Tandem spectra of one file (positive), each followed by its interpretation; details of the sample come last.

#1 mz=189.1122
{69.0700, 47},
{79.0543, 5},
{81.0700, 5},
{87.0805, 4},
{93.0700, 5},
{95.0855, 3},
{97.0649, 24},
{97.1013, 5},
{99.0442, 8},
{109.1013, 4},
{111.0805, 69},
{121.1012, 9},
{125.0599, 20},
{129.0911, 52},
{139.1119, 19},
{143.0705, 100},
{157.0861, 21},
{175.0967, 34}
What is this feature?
Ion formula C9H17O4+; adduct and structure open. (p = 1.00). RT 946 s.
Fragment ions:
- 69.0700 C5H9+
- 79.0543 C6H7+
- 81.0700 C6H9+
- 93.0700 C7H9+ (C2H8O4 lost)
- 97.0649 C6H9O+ (C3H8O3 lost)
- 97.1013 C7H13+ (C2H4O4 lost)
- 99.0442 C5H7O2+ (C4H10O2 lost)
- 111.0805 C7H11O+ (C2H6O3 lost)
- 125.0599 C7H9O2+ (C2H8O2 lost)
- 129.0911 C7H13O2+ (C2H4O2 lost)
- 143.0705 C7H11O3+ (C2H6O lost)
- 157.0861 C8H13O3+ (CH4O lost)
- 175.0967 C8H15O4+ (CH2 lost)

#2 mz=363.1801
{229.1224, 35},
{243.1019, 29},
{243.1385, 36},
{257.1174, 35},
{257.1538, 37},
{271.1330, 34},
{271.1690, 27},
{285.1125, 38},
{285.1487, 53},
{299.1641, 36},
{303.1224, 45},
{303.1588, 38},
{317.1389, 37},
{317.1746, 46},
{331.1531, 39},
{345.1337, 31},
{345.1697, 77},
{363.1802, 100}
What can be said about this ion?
Ion formula C20H27O6+; adduct and structure open. (p = 0.99). RT 946 s.
Fragment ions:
- 229.1224 C15H17O2+
- 243.1019 C15H15O3+
- 243.1385 C16H19O2+
- 257.1174 C16H17O3+
- 257.1538 C17H21O2+
- 271.1330 C17H19O3+ (C3H8O3 lost)
- 271.1690 C18H23O2+ (C2H4O4 lost)
- 285.1125 C17H17O4+ (C3H10O2 lost)
- 285.1487 C18H21O3+ (C2H6O3 lost)
- 299.1641 C19H23O3+ (CH2O2 + H2O lost)
- 303.1224 C17H19O5+ (C3H8O lost)
- 303.1588 C18H23O4+ (C2H4O2 lost)
- 317.1389 C18H21O5+ (C2H6O lost)
- 317.1746 C19H25O4+ (CH2O2 lost)
- 345.1697 C20H25O5+ (H2O lost)
- 363.1802 precursor

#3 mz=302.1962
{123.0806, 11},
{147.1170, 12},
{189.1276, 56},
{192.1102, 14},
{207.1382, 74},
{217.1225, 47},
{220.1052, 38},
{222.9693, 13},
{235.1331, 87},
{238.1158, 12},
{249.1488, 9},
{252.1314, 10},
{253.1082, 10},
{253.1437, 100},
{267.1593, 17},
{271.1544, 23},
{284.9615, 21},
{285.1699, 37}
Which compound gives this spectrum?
Likely formula C15H24O5 ([M+NH4]+, ion C15H28NO5+). (p = 0.99). RT 947 s.
Fragment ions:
- 123.0806 C8H11O+
- 147.1170 C11H15+
- 189.1276 C13H17O+
- 207.1382 C13H19O2+ (C2H9NO3 lost)
- 217.1225 C14H17O2+ (CH11NO3 lost)
- 235.1331 C14H19O3+ (CH9NO2 lost)
- 249.1488 C15H21O3+ (2 H2O + NH3 lost)
- 253.1437 C14H21O4+ (CH7NO lost)
- 267.1593 C15H23O4+ (H2O + NH3 lost)
- 271.1544 C14H23O5+ (CH5N lost)
- 285.1699 C15H25O5+ (NH3 lost)

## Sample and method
Source given for the study: environmental samples
Study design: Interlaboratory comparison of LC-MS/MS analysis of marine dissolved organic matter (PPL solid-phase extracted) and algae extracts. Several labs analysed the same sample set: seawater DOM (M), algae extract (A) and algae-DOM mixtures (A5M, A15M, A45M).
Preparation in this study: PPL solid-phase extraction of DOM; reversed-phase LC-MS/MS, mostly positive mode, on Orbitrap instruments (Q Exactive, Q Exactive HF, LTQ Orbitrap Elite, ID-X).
Sample metadata: material: algae extract 15% in marine DOM; extract: PPL solid-phase extraction; method: laboratory 24
Study: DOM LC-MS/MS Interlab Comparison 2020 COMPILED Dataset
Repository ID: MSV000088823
